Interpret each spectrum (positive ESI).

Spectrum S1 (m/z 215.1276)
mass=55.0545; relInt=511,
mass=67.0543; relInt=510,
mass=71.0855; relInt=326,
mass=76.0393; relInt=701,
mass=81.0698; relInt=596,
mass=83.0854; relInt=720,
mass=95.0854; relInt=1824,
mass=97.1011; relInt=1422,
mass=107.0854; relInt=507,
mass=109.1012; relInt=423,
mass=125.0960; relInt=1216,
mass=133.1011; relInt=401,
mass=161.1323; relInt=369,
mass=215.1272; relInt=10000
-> Composition C11H19O4+; not identified further. Confidence 1.00. tR 4.8 min.
Assigned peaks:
55.0545 = C4H7+
67.0543 = C5H7+
71.0855 = C5H11+
81.0698 = C6H9+
83.0854 = C6H11+
95.0854 = C7H11+
97.1011 = C7H13+
107.0854 = C8H11+
109.1012 = C8H13+
125.0960 = C8H13O+
133.1011 = C10H13+
215.1272 = C11H19O4+ (precursor)

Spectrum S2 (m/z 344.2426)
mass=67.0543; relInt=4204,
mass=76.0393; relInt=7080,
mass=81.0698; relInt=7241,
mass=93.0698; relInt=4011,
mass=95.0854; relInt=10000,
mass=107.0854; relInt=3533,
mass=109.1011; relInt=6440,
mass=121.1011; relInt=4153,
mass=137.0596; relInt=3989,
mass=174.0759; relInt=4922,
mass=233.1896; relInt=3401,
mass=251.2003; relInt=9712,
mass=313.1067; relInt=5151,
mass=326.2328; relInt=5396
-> Ion C18H34NO5+, likely [M+H]+ of C18H33NO5; structure open. Class: Carboxylic acids and derivatives. Confidence 0.94. tR 4.8 min.
Assigned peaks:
67.0543 = C5H7+
76.0393 = C2H6NO2+
81.0698 = C6H9+
93.0698 = C7H9+
95.0854 = C7H11+
107.0854 = C8H11+
109.1011 = C8H13+
121.1011 = C9H13+
137.0596 = C8H9O2+
174.0759 = C7H12NO4+
233.1896 = C16H25O+
251.2003 = C16H27O2+
326.2328 = C18H32NO4+
Possible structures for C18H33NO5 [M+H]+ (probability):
O=C(O)CNC(=O)CCCCCCCCC(=O)CCCCCCO (in silico) (9%)
16-(carboxymethylamino)-16-oxohexadecanoic acid, O=C(O)CCCCCCCCCCCCCCC(=O)NCC(=O)O (in silico) (3%)
not listed (88%)

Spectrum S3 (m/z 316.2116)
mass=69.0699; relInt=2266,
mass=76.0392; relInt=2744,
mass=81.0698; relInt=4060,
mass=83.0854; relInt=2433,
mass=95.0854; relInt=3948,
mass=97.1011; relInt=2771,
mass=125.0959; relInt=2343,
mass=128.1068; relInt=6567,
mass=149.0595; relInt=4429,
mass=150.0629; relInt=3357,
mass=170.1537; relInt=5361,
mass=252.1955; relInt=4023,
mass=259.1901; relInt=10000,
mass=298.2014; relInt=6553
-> Ion C16H30NO5+, likely [M+H]+ of C16H29NO5; structure open. Confidence 0.98. tR 4.8 min.
Assigned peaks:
69.0699 = C5H9+
76.0392 = C2H6NO2+
81.0698 = C6H9+
83.0854 = C6H11+
95.0854 = C7H11+
97.1011 = C7H13+
125.0959 = C8H13O+
128.1068 = C7H14NO+
149.0595 = C9H9O2+
170.1537 = C10H20NO+
252.1955 = C15H26NO2+
259.1901 = C14H27O4+
298.2014 = C16H28NO4+
Possible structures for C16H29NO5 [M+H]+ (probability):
14-(carboxymethylamino)-14-oxotetradecanoic acid, O=C(O)CCCCCCCCCCCCC(=O)NCC(=O)O (in silico) (15%)
not listed (85%)

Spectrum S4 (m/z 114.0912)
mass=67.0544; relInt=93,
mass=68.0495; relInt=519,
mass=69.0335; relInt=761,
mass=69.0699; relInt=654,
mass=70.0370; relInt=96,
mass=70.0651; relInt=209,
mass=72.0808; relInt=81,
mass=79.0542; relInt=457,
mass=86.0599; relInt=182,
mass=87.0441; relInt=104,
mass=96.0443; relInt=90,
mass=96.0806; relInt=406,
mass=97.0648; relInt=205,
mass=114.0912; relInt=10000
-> Composition C6H12NO+; not identified further. Confidence 1.00. tR 4.8 min.
Assigned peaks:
67.0544 = C5H7+
68.0495 = C4H6N+
69.0335 = C4H5O+
69.0699 = C5H9+
70.0651 = C4H8N+
72.0808 = C4H10N+
79.0542 = C6H7+
86.0599 = C4H8NO+
96.0806 = C6H10N+
97.0648 = C6H9O+
114.0912 = C6H12NO+ (precursor)

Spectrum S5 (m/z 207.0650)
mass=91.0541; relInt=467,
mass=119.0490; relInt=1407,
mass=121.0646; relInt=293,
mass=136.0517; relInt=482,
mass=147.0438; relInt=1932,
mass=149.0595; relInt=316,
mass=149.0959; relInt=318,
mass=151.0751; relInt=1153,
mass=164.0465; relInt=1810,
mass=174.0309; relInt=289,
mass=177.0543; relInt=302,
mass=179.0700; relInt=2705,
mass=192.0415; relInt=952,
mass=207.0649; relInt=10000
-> Ion C11H11O4+, likely [M+H]+ of C11H10O4; structure open. Confidence 0.97. tR 4.8 min.
Assigned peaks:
91.0541 = C7H7+
119.0490 = C8H7O+
121.0646 = C8H9O+
136.0517 = C8H8O2+•
147.0438 = C9H7O2+
149.0595 = C9H9O2+
151.0751 = C9H11O2+
164.0465 = C9H8O3+•
174.0309 = C10H6O3+•
177.0543 = C10H9O3+
179.0700 = C10H11O3+
192.0415 = C10H8O4+•
207.0649 = C11H11O4+ (precursor)

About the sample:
Source given for the study: built environment
Instrument: Q Exactive
Material: metal surface swab
Surface location: stair_handrail
Extract: 50% ethanol
Method: C18 positive ESI Q Exactive Plus
Setting: teaching building
Data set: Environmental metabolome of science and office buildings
